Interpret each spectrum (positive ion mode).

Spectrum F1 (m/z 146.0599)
[55.9350, 70] [65.9615, 23] [90.0734, 29] [90.9480, 63] [91.0546, 63] [C7H7+ (loss of C2HNO)] [105.0332, 59] [C7H5O+ (loss of C2H3N)] [106.0729, 36] [118.0653, 232] [C8H8N+ (loss of CO)] [128.0501, 36] [C9H6N+ (loss of H2O)] [146.0599, 999] [C9H8NO+ (precursor)]
Result: Composition C9H8NO+; not identified further. It comes off at 215 s.

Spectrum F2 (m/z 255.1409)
[109.1013, 338] [C8H13+] [147.0805, 78] [C10H11O+] [147.1163, 102] [C11H15+] [155.0523, 999] [C8H11OS+] [171.1165, 70] [C13H15+ (loss of CH8O2S)] [181.0678, 160] [C10H13OS+ (loss of C4H10O)] [189.1272, 265] [C13H17O+ (loss of CH6OS)] [190.1349, 86] [227.0822, 71] [237.1306, 154] [C14H21OS+ (loss of H2O)]
Result: Composition C14H23O2S+; not identified further. It comes off at 224 s.

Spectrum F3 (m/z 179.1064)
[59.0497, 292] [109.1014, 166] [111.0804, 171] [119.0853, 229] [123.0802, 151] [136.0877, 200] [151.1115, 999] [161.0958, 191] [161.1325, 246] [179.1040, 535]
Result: No annotation. It comes off at 219 s.

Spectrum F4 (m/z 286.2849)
[58.0658, 187] [C3H8N+] [73.0401, 73] [C2H5N2O+] [101.0712, 999] [C4H9N2O+] [226.2527, 577] [C15H32N+ (loss of CH4N2O)] [241.2346, 101] [243.2789, 741] [C15H35N2+ (loss of HNCO)] [269.2585, 217] [C16H33N2O+ (loss of NH3)] [286.2837, 269] [C16H36N3O+ (precursor)]
Result: C16H36N3O+; most likely C16H35N3O as [M+H]+. No structure assigned. Class: Carboximidic acids and derivatives. It comes off at 226 s.
Structure candidates for C16H35N3O [M+H]+, most likely first: CCCCCCCCCCCCNCCCNC(N)=O (in silico), p=17%; not listed, p=83%

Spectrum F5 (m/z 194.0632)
[77.0060, 30] [C2H5OS+] [91.0546, 741] [C7H7+] [120.0446, 50] [C7H6NO+ (loss of C3H6S)] [120.0809, 170] [C8H10N+ (loss of C2H2OS)] [121.0649, 77] [C8H9O+ (loss of C2H3NS)] [138.0548, 210] [148.0755, 49] [C9H10NO+ (loss of CH2S)] [176.1062, 44] [194.0631, 999] [C10H12NOS+ (precursor)]
Result: Composition C10H12NOS+; not identified further. It comes off at 225 s.

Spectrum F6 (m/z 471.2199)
[101.0598, 67] [C5H9O2+] [111.0442, 138] [C6H7O2+] [129.0547, 72] [C6H9O3+] [169.0860, 44] [C9H13O3+] [227.0890, 503] [C9H16NaO5+] [245.1384, 188] [C12H21O5+] [267.1201, 238] [C12H20NaO5+] [303.3375, 111] [373.1367, 41] [471.2198, 999] [C21H36NaO10+ (precursor)]
Result: C21H36NaO10+; most likely C21H36O10 as [M+Na]+. No structure assigned. It comes off at 213 s.

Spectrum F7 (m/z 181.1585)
[67.0549, 81] [C5H7+] [69.0704, 97] [C5H9+] [81.0704, 258] [C6H9+] [83.0860, 186] [C6H11+ (loss of C6H10O)] [93.0703, 138] [C7H9+ (loss of C5H12O)] [95.0859, 253] [C7H11+ (loss of C5H10O)] [107.0858, 309] [C8H11+ (loss of C4H10O)] [109.1013, 130] [C8H13+ (loss of C4H8O)] [121.1012, 204] [C9H13+ (loss of C3H8O)] [163.1479, 999] [C12H19+ (loss of H2O)]
Result: Composition C12H21O+; not identified further. It comes off at 238 s.

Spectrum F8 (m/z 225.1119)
[57.0341, 999] [C3H5O+] [147.0634, 89] [154.0622, 167] [C8H10O3+•] [169.0857, 113] [C9H13O3+ (loss of C3H4O)] [179.0603, 49] [207.0525, 107]
Result: C12H17O4+; most likely C12H16O4 as [M+H]+. No structure assigned. It comes off at 215 s.
Structure candidates for C12H16O4 [M+H]+, most likely first: 2,4,5-Trimethoxypropiophenone, CCC(=O)c1cc(OC)c(OC)cc1OC, p=41%; 1-(3,4,5-trimethoxyphenyl)propan-1-one, CCC(=O)c1cc(OC)c(OC)c(OC)c1, p=11%; not listed, p=48%

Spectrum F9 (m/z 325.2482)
[94.0654, 279] [C6H8N+] [95.0860, 334] [C7H11+] [111.0919, 282] [C6H11N2+] [112.0760, 999] [C6H10NO+] [196.1325, 228] [C11H18NO2+] [213.1594, 480] [C11H21N2O2+] [218.8491, 331] [224.1637, 236] [C13H22NO2+] [241.1905, 589] [C13H25N2O2+ (loss of C5H8O)] [307.2365, 314]
Result: Composition C18H33N2O3+; not identified further. It comes off at 213 s.

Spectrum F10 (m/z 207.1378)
[81.0703, 98] [C6H9+] [85.0288, 999] [C4H5O2+] [109.1014, 166] [C8H13+ (loss of C5H6O2)] [121.1012, 90] [C9H13+ (loss of C4H6O2)] [123.1169, 706] [C9H15+ (loss of C4H4O2)] [125.0598, 108] [C7H9O2+ (loss of C6H10)] [147.1167, 91] [C11H15+ (loss of C2H4O2)] [149.0961, 184] [C10H13O+ (loss of C3H6O)] [189.1274, 93] [C13H17O+ (loss of H2O)] [207.1371, 403] [C13H19O2+ (precursor)]
Result: Composition C13H19O2+; not identified further. It comes off at 212 s.

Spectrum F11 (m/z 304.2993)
[58.0657, 366] [C3H8N+] [91.0545, 965] [C7H7+] [212.2369, 430] [C14H30N+ (loss of C7H8)] [304.2991, 999] [C21H38N+ (precursor)]
Result: Benzododecinium, CCCCCCCCCCCC[N+](C)(C)Cc1ccccc1 or a close isomer (C21H38N, [M]+). It comes off at 237 s.
Structure candidates for C21H38N [M]+, most likely first: Benzododecinium, CCCCCCCCCCCC[N+](C)(C)Cc1ccccc1, p=97%; not listed, p=3%

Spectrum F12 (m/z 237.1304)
[109.1013, 518] [C8H13+] [141.0367, 104] [C7H9OS+ (loss of C7H12)] [147.0802, 94] [C10H11O+ (loss of C4H10S)] [147.1167, 167] [C11H15+ (loss of C3H6OS)] [155.0523, 999] [C8H11OS+ (loss of C6H10)] [171.1167, 107] [C13H15+ (loss of CH6OS)] [181.0675, 183] [C10H13OS+ (loss of C4H8)] [189.1271, 396] [C13H17O+ (loss of CH4S)] [190.1355, 135] [C13H18O+•] [237.1297, 221] [C14H21OS+ (precursor)]
Result: Composition C14H21OS+; not identified further. It comes off at 224 s.

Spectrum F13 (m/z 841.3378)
[70.0657, 197] [C4H8N+] [88.0760, 273] [C4H10NO+] [98.0604, 743] [C5H8NO+] [126.0550, 820] [C6H8NO2+] [132.1019, 536] [C6H14NO2+] [158.1175, 389] [C8H16NO2+] [176.1279, 192] [C8H18NO3+] [334.0829, 674] [C20H14O5+•] [349.1064, 999] [C21H17O5+] [393.0964, 607] [C22H17O7+]
Result: C42H53N2O16+; most likely C42H52N2O16 as [M+H]+. No structure assigned. It comes off at 224 s.
Structure candidates for C42H52N2O16 [M+H]+, most likely first: CCC1(O)CC(OC2CC(N(C)C)C(OC3CC(O)C(OC4OC(C)C(=O)C=C4N)C(C)O3)C(C)O2)c2c(cc3c(c2O)C(=O)c2c(O)ccc(O)c2C3=O)C1C(=O)OC, p=44%; 11-Hydroxy-aclacinomycin X, CCC1(O)CC(OC2CC(N(C)C)C(OC3CC(O)C(OC4OC(C)C(=O)C=C4N)C(C)O3)C(C)O2)c2c(O)c3c(c(O)c2C1C(=O)OC)C(=O)c1cccc(O)c1C3=O, p=11%; not listed, p=45%

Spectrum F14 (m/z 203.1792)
[81.0703, 415] [C6H9+] [95.0858, 489] [C7H11+] [105.0701, 447] [C8H9+ (loss of C7H14)] [109.1013, 282] [C8H13+ (loss of C7H10)] [119.0855, 377] [C9H11+ (loss of C6H12)] [121.1012, 205] [C9H13+ (loss of C6H10)] [133.1010, 359] [C10H13+ (loss of C5H10)] [147.1166, 888] [C11H15+ (loss of C4H8)] [161.1323, 235] [C12H17+ (loss of C3H6)] [203.1790, 999] [C15H23+ (precursor)]
Result: Composition C15H23+; not identified further. It comes off at 226 s.

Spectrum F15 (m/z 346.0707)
[74.0969, 169] [300.0652, 219] [C19H10NO3+ (loss of CH2O2)] [328.0598, 999]
Result: Best ion formula, uncertain: C20H12NO5+. It comes off at 214 s.
Structure candidates for C20H11NO5 [M+H]+, most likely first: 9-oxo-1-(pyridine-2-carbonyl)xanthene-2-carboxylic acid, O=C(O)c1ccc2oc3ccccc3c(=O)c2c1C(=O)c1ccccn1, p=14%; not listed, p=86%

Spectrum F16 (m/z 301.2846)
[88.0397, 134] [C3H6NO2+] [116.0707, 999] [C5H10NO2+] [284.2568, 42] [301.2848, 291] [C17H37N2O2+ (precursor)]
Result: Composition C17H37N2O2+; not identified further. It comes off at 224 s.
Structure candidates for C17H36N2O2 [M+H]+, most likely first: dodecyl 2-(3-aminopropylamino)acetate, CCCCCCCCCCCCOC(=O)CNCCCN, p=13%; not listed, p=87%

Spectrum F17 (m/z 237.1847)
[109.1015, 42] [C8H13+] [111.0807, 108] [C7H11O+] [135.0810, 42] [C9H11O+] [147.1167, 43] [C11H15+ (loss of C4H10O2)] [163.1112, 70] [C11H15O+ (loss of C4H10O)] [204.1505, 100] [C14H20O+•] [219.1740, 999] [C15H23O+ (loss of H2O)]
Result: C15H25O2+; most likely C15H24O2 as [M+H]+. No structure assigned. It comes off at 213 s.
Structure candidates for C15H24O2 [M+H]+, most likely first: CC1=CC2C(CC1=O)C(C)CC(O)C2C(C)C, p=24%; Carissone, CC1=C2CC(C(C)(C)O)CCC2(C)CCC1=O, p=21%; 11-hydroxyeremophil-1(10)-en-2-one, CC1CC(=O)C=C2CCC(C(C)(C)O)CC21C, p=4%; CC1CC(=O)C2=C1CC(C(C)(C)O)CCC2C, p=3%; not listed, p=48%

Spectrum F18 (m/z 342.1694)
[74.0969, 210] [C4H12N+] [269.0803, 999] [C16H13O4+ (loss of C4H11N)]
Result: Composition C20H24NO4+; not identified further. It comes off at 231 s.

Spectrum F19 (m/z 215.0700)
[105.0337, 96] [C7H5O+] [131.0855, 84] [C10H11+ (loss of C3O3)] [141.0697, 114] [C11H9+ (loss of C2H2O3)] [145.0647, 69] [C10H9O+ (loss of C3H2O2)] [159.0803, 172] [C11H11O+ (loss of C2O2)] [169.0642, 137] [C12H9O+ (loss of CH2O2)] [173.0595, 681] [C11H9O2+ (loss of C2H2O)] [187.0751, 293] [C12H11O2+ (loss of CO)] [197.0596, 150] [C13H9O2+ (loss of H2O)] [215.0699, 999] [C13H11O3+ (precursor)]
Result: C13H11O3+; most likely C13H10O3 as [M+H]+. No structure assigned. It comes off at 217 s.
Structure candidates for C13H10O3 [M+H]+, most likely first: 2-acetyl-3-methylnaphthalene-1,4-dione, CC(=O)C1=C(C)C(=O)c2ccccc2C1=O, p=34%; 2-(2-oxopropyl)naphthalene-1,4-dione, CC(=O)CC1=CC(=O)c2ccccc2C1=O, p=13%; not listed, p=53%

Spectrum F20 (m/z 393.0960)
[319.0601, 123] [C19H11O5+ (loss of C3H6O2)] [320.0664, 130] [321.0741, 58] [334.0830, 999] [C20H14O5+•] [349.1062, 294] [361.0700, 195] [C21H13O6+ (loss of CH4O)] [393.0912, 48]
Result: Composition C22H17O7+; not identified further. Possibly formed in the source. It comes off at 223 s.

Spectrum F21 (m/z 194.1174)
[108.0445, 32] [C6H6NO+ (loss of C5H10O)] [121.0647, 53] [C8H9O+ (loss of C3H7NO)] [133.0519, 65] [C8H7NO+•] [134.0599, 354] [C8H8NO+ (loss of C3H8O)] [138.0548, 106] [C7H8NO2+ (loss of C4H8)] [147.0674, 47] [C9H9NO+•] [148.0752, 56] [C9H10NO+ (loss of C2H6O)] [161.0831, 44] [C10H11NO+•] [176.1067, 319] [C11H14NO+ (loss of H2O)] [194.1172, 999] [C11H16NO2+ (precursor)]
Result: C11H16NO2+; most likely C11H15NO2 as [M+H]+. No structure assigned. It comes off at 229 s.

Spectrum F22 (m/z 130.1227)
[67.0547, 102] [C5H7+ (loss of C2H9NO)] [71.0496, 103] [C4H7O+ (loss of C3H9N)] [84.0447, 46] [84.0811, 46] [C5H10N+ (loss of C2H6O)] [95.0858, 148] [C7H11+ (loss of H2O + NH3)] [97.0077, 125] [107.9503, 46] [112.1123, 129] [C7H14N+ (loss of H2O)] [113.0963, 39] [C7H13O+ (loss of NH3)] [130.1226, 999] [C7H16NO+ (precursor)]
Result: Composition C7H16NO+; not identified further. It comes off at 221 s.

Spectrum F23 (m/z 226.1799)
[69.0704, 352] [C5H9+] [81.0703, 610] [C6H9+] [83.0859, 691] [C6H11+] [95.0858, 509] [C7H11+] [97.1014, 413] [C7H13+] [107.0857, 357] [C8H11+] [121.1012, 326] [C9H13+] [163.1479, 502] [C12H19+ (loss of CH5NO2)] [180.1743, 999] [C12H22N+ (loss of CH2O2)] [226.1798, 853] [C13H24NO2+ (precursor)]
Result: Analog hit: FA 13:1;O2 | [M+H-H2O]+ | delta -0.9840 | +HN -O. That gives C13H24NO2+. Reads as O replaced by NH (such as acid to amide). The link is tentative. It comes off at 220 s.

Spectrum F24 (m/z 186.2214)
[55.9350, 53] [57.0705, 999] [C4H9+] [71.0861, 556] [C5H11+] [85.1017, 235] [C6H13+] [144.0806, 103] [186.2214, 596] [C12H28N+ (precursor)]
Result: Composition C12H28N+; not identified further. Class: Organonitrogen compounds. It comes off at 234 s.

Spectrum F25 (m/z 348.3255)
[58.0658, 338] [C3H8N+] [91.0546, 806] [C7H7+] [106.0289, 102] [135.0555, 50] [163.0863, 361] [256.2628, 370] [C16H34NO+ (loss of C7H8)] [348.3268, 999] [C23H42NO+ (precursor)]
Result: C23H42NO+; most likely C23H42NO as [M]+. No structure assigned. Class: Benzene and substituted derivatives. It comes off at 233 s.
Structure candidates for C23H42NO [M]+, most likely first: C[N+](C)(CCCCCCCCCCCCCCO)Cc1ccccc1 (in silico), p=18%; not listed, p=82%

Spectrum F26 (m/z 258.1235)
[69.0704, 54] [C5H9+] [97.0650, 30] [C6H9O+] [145.0394, 55] [C8H5N2O+] [162.0659, 544] [C8H8N3O+ (loss of C6H8O)] [174.0660, 124] [C9H8N3O+ (loss of C5H8O)] [202.0607, 128] [C10H8N3O2+ (loss of C4H8)] [230.1284, 595] [C13H16N3O+ (loss of CO)] [258.1232, 999] [C14H16N3O2+ (precursor)]
Result: C14H16N3O2+; most likely C14H15N3O2 as [M+H]+. No structure assigned. Class: Diazanaphthalenes. It comes off at 215 s.

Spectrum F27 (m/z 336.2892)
[58.0658, 368] [C3H8N+] [91.0547, 398] [C7H7+] [134.0964, 687] [C9H12N+] [135.1041, 999] [C9H13N+•] [156.1739, 196] [C10H22N+] [170.1901, 342] [C11H24N+] [184.2055, 194] [C12H26N+] [276.2317, 933] [C18H30NO+ (loss of C3H8O)] [290.2471, 498] [C19H32NO+ (loss of C2H6O)] [336.2890, 308] [C21H38NO2+ (precursor)]
Result: Composition C21H38NO2+; not identified further. It comes off at 214 s.

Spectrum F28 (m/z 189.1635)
[119.0856, 999] [C9H11+ (loss of C5H10)] [161.1322, 625] [C12H17+ (loss of C2H4)] [168.0553, 42] [189.1635, 161] [C14H21+ (precursor)]
Result: Composition C14H21+; not identified further. It comes off at 232 s.

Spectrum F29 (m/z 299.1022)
[103.0544, 403] [C8H7+] [107.0493, 258] [C7H7O+] [169.0757, 152] [C11H9N2+] [181.0493, 224] [C9H9O4+] [195.0551, 244] [C12H7N2O+] [209.0595, 144] [C14H9O2+ (loss of C2H6N2O2)] [213.0656, 708] [C12H9N2O2+ (loss of C4H6O2)] [257.0915, 598] [C14H13N2O3+ (loss of C2H2O)] [285.0864, 999] [C15H13N2O4+ (loss of CH2)] [299.0981, 271]
Result: C16H15N2O4+; most likely C16H14N2O4 as [M+H]+. No structure assigned. It comes off at 226 s.

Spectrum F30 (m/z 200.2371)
[50.0580, 10] [57.0705, 202] [C4H9+] [71.0861, 115] [C5H11+] [85.1016, 50] [C6H13+] [200.2370, 999] [C13H30N+ (precursor)]
Result: Composition C13H30N+; not identified further. Class: Organonitrogen compounds. It comes off at 235 s.

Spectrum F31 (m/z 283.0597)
[58.0658, 150] [169.0646, 644] [C12H9O+] [197.0594, 943] [C13H9O2+ (loss of C3H2O3)] [212.2369, 252] [225.0543, 165] [C14H9O3+ (loss of C2H2O2)] [227.0699, 220] [C14H11O3+ (loss of C2O2)] [240.0413, 227] [C14H8O4+•] [253.0490, 161] [C15H9O4+ (loss of CH2O)] [255.0648, 410] [C15H11O4+ (loss of CO)] [283.0595, 999] [C16H11O5+ (precursor)]
Result: Composition C16H11O5+; not identified further. It comes off at 226 s.

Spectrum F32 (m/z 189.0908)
[119.0856, 320] [C9H11+ (loss of C3H2O2)] [128.0619, 116] [C10H8+•] [129.0699, 910] [C10H9+ (loss of C2H4O2)] [131.0853, 103] [C10H11+ (loss of C2H2O2)] [157.0647, 910] [C11H9O+ (loss of CH4O)] [161.0594, 128] [C10H9O2+ (loss of C2H4)] [161.1315, 162] [168.0558, 281] [174.0674, 474] [C11H10O2+•] [189.0907, 999] [C12H13O2+ (precursor)]
Result: Composition C12H13O2+; not identified further. It comes off at 223 s.

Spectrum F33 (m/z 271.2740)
[58.0294, 47] [C2H4NO+] [58.0657, 45] [C3H8N+] [72.0449, 44] [C3H6NO+] [86.0604, 999] [C4H8NO+] [226.2525, 76] [C15H32N+ (loss of CH3NO)] [243.2792, 47] [C15H35N2+ (loss of CO)] [254.2474, 213] [C16H32NO+ (loss of NH3)] [271.2738, 418] [C16H35N2O+ (precursor)]
Result: Composition C16H35N2O+; not identified further. It comes off at 228 s.

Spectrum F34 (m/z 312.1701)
[86.0967, 122] [C5H12N+] [130.0650, 278] [C9H8N+] [143.0728, 128] [C10H9N+•] [144.0807, 844] [C10H10N+] [154.0648, 218] [C11H8N+] [171.0913, 208] [C11H11N2+] [182.0597, 999] [C12H8NO+] [199.0862, 183] [C12H11N2O+] [267.1490, 169] [C17H19N2O+ (loss of CH3NO)] [312.1696, 364] [C18H22N3O2+ (precursor)]
Result: Composition C18H22N3O2+; not identified further. It comes off at 227 s.

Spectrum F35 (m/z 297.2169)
[57.0705, 356] [C4H9+] [85.0652, 296] [C5H9O+] [94.0655, 287] [C6H8N+] [111.0918, 293] [C6H11N2+] [112.0758, 897] [C6H10NO+] [178.1224, 320] [C11H16NO+] [195.1490, 406] [C11H19N2O+] [196.1330, 423] [C11H18NO2+] [213.1595, 999] [C11H21N2O2+ (loss of C5H8O)] [279.2063, 243] [C16H27N2O2+ (loss of H2O)]
Result: Composition C16H29N2O3+; not identified further. It comes off at 237 s.

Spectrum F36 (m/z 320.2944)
[55.0549, 95] [C4H7+] [58.0658, 124] [C3H8N+] [69.0705, 198] [C5H9+] [83.0860, 145] [C6H11+] [91.0546, 822] [C7H7+] [97.1016, 165] [C7H13+] [136.1120, 388] [C9H14N+] [183.1743, 194] [C12H23O+] [212.2372, 89] [C14H30N+] [320.2943, 999] [C21H38NO+ (precursor)]
Result: Composition C21H38NO+; not identified further. Class: Benzene and substituted derivatives. It comes off at 229 s.

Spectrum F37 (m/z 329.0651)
[169.0645, 148] [C12H9O+] [177.0180, 56] [C9H5O4+] [197.0593, 272] [C13H9O2+] [225.0545, 49] [C14H9O3+] [227.0698, 65] [C14H11O3+] [253.0492, 75] [C15H9O4+ (loss of C2H4O3)] [255.0647, 159] [C15H11O4+ (loss of C2H2O3)] [283.0594, 999] [C16H11O5+ (loss of CH2O2)] [296.0308, 331] [311.0543, 170] [C17H11O6+ (loss of H2O)]
Result: C17H13O7+; most likely C17H12O7 as [M+H]+. No structure assigned. It comes off at 226 s.

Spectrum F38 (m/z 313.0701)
[121.0284, 425] [C7H5O2+] [151.0392, 134] [C8H7O3+] [163.0389, 105] [C9H7O3+] [167.0335, 325] [C8H7O4+] [195.0285, 637] [C9H7O5+] [223.0387, 109] [227.0698, 91] [C14H11O3+ (loss of C3H2O3)] [255.0650, 264] [C15H11O4+ (loss of C2H2O2)] [298.0457, 111] [313.0701, 999] [C17H13O6+ (precursor)]
Result: C17H13O6+; most likely C17H12O6 as [M+H]+. No structure assigned. It comes off at 228 s.

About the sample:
Species: Streptomyces sp.
Mass spectrometer: Q Exactive HF
Data set: Tuebingen Natural Product discover Class
